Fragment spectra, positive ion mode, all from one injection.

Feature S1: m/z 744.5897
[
55.0550[42] "C4H7+";
57.0706[70] "C4H9+";
69.0705[89] "C5H9+";
71.0862[42] "C5H11+";
83.0860[100] "C6H11+";
85.1017[28] "C6H13+";
95.0859[28] "C7H11+";
97.1016[94] "C7H13+";
111.1171[40] "C8H15+";
184.0733[34] "C5H15NO4P+"
]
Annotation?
C42H83NO7P+; most likely C42H82NO7P as [M+H]+. No structure assigned. Class: Glycerophospholipids. RT 1195 s.

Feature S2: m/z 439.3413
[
57.0706[39] "C4H9+";
71.0498[100] "C4H7O+";
71.0861[31] "C5H11+";
81.0704[17] "C6H9+";
83.0861[19] "C6H11+";
85.1018[18] "C6H13+";
95.0859[36] "C7H11+";
99.0445[55] "C5H7O2+";
109.1017[14] "C8H13+";
184.0738[15] "C9H12O4+•"
]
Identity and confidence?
Composition C26H47O5+; not identified further. RT 1172 s.

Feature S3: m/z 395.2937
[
69.0705[23] "C5H9+";
95.0860[27] "C7H11+";
109.1013[18] "C8H13+";
187.0754[100] "C12H11O2+";
203.1065[20] "C13H15O2+ (C14H24 lost)";
227.1066[37] "C15H15O2+ (C12H24 lost)";
229.1224[27] "C15H17O2+ (C12H22 lost)";
241.1221[27] "C16H17O2+ (C11H22 lost)";
269.1536[19] "C18H21O2+ (C9H18 lost)";
395.2946[76] "precursor"
]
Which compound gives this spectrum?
Tentative composition C27H39O2+. RT 1184 s.

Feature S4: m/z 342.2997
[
57.0708[10] "C4H9+";
71.0863[7] "C5H11+";
83.0864[4];
85.1021[4];
90.0555[100] "C3H8NO2+";
95.0860[9] "C7H11+";
207.8229[4];
237.0331[4];
255.2881[7];
283.2638[19] "C18H35O2+ (C2H5NO lost)"
]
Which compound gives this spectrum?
C20H40NO3+; most likely C20H39NO3 as [M+H]+. No structure assigned. Class: Carboxylic acids and derivatives. RT 1184 s.

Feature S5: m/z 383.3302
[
83.0860[27] "C6H11+";
159.1170[26] "C12H15+";
185.1324[27] "C14H17+ (C13H26O lost)";
199.1481[38] "C15H19+ (C12H24O lost)";
211.1485[40] "C16H19+ (C11H24O lost)";
213.1638[41] "C16H21+ (C11H22O lost)";
225.1634[39];
239.1791[30];
365.3208[100] "C27H41+ (H2O lost)";
383.3310[46] "precursor"
]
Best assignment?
Composition C27H43O+; not identified further. Class: Steroids and steroid derivatives. RT 1194 s.
Chance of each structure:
CC(C)CCCC(C)C1CC=C2C3=C(CCC21C)C1(C)CCC(O)CC1=CC3 as [M+H]+ 0.08
CC(C)CCCC(C)C1CCC2C3C(O)C=C4CC(O)CCC4(C)C3CC(O)C12C as [M+H-2H2O]+ 0.06
not listed 0.86

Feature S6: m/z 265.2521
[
69.0705[84] "C5H9+ (C13H24O lost)";
81.0705[74] "C6H9+ (C12H24O lost)";
83.0861[82] "C6H11+ (C12H22O lost)";
95.0860[94] "C7H11+ (C11H22O lost)";
97.1016[77] "C7H13+ (C11H20O lost)";
109.1015[57] "C8H13+ (C10H20O lost)";
121.1014[100] "C9H13+ (C9H20O lost)";
135.1169[83] "C10H15+ (C8H18O lost)";
247.2418[59];
265.2526[94] "precursor"
]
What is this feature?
Composition C18H33O+; not identified further. Class: Fatty Acyls. RT 1188 s.

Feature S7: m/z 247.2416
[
67.0549[26] "C5H7+ (C13H24 lost)";
81.0705[35] "C6H9+ (C12H22 lost)";
93.0703[29] "C7H9+ (C11H22 lost)";
95.0859[35] "C7H11+ (C11H20 lost)";
107.0858[36] "C8H11+ (C10H20 lost)";
109.1016[22] "C8H13+ (C10H18 lost)";
121.1014[100] "C9H13+ (C9H18 lost)";
135.1169[71] "C10H15+ (C8H16 lost)";
149.1326[37] "C11H17+ (C7H14 lost)";
247.2421[71] "precursor"
]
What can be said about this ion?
Composition C18H31+; not identified further. RT 1189 s.

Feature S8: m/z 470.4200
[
57.0705[2];
60.0815[13] "C3H10N+";
71.0862[2];
81.0705[1];
85.0290[100] "C4H5O2+";
95.0861[2];
144.1016[2];
184.0742[4];
411.3472[2];
470.4212[15] "precursor"
]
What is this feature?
CAR 21:0, C28H55NO4, [M+H]+; acylcarnitine by its class-specific fragments. Branching and the place of the chain on the backbone are not determined. RT 1168 s.

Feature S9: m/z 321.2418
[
67.0549[20] "C5H7+";
69.0705[10] "C5H9+";
81.0704[45] "C6H9+";
83.0861[9] "C6H11+";
95.0861[100] "C7H11+";
109.1017[28] "C8H13+";
111.1174[11] "C8H15+";
123.1164[12] "C9H15+ (C11H18O3 lost)";
137.1334[6] "C10H17+ (C10H16O3 lost)";
303.2535[6]
]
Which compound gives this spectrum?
Tentative composition C20H33O3+. Possibly formed in the source. RT 1174 s.

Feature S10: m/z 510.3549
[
57.0706[8] "C4H9+";
62.0607[18] "C2H8NO+";
71.0862[7] "C5H11+";
83.0862[3];
85.1017[5] "C6H13+";
95.0859[5] "C7H11+";
97.1015[3];
155.0103[8] "C3H8O5P+";
338.3416[11];
369.3362[100]
]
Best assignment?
Level 3: LPE 20:0 | C25H52NO7P | [M+H]+. The spectrum gives chain length, not branching or attachment site. RT 1180 s.

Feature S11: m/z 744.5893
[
55.0550[39] "C4H7+";
57.0342[27] "C3H5O+";
57.0706[77] "C4H9+";
69.0705[96] "C5H9+";
71.0862[45] "C5H11+";
83.0861[100] "C6H11+";
85.1017[30] "C6H13+";
97.1016[92] "C7H13+";
111.1172[42] "C8H15+";
184.0734[39] "C5H15NO4P+"
]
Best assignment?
Composition C42H83NO7P+; not identified further. Class: Glycerophospholipids. RT 1173 s.

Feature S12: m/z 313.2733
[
57.0343[38] "C3H5O+";
57.0707[100] "C4H9+";
69.0705[17] "C5H9+";
71.0862[73] "C5H11+";
81.0704[25] "C6H9+";
83.0861[27] "C6H11+";
85.1018[52] "C6H13+";
95.0859[43] "C7H11+";
109.1015[20] "C8H13+";
313.2741[55] "precursor"
]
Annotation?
Lipid MG 16:0 (C19H38O4, [M+H-H2O]+); chains and positions are not fixed. RT 1171 s.

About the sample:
Source: Caenorhabditis elegans
MS platform: Q Exactive HF
Material: worm body (endo-metabolome)
Genotype: wild type (N2)
Method: MS2 acquisition: top5
Title: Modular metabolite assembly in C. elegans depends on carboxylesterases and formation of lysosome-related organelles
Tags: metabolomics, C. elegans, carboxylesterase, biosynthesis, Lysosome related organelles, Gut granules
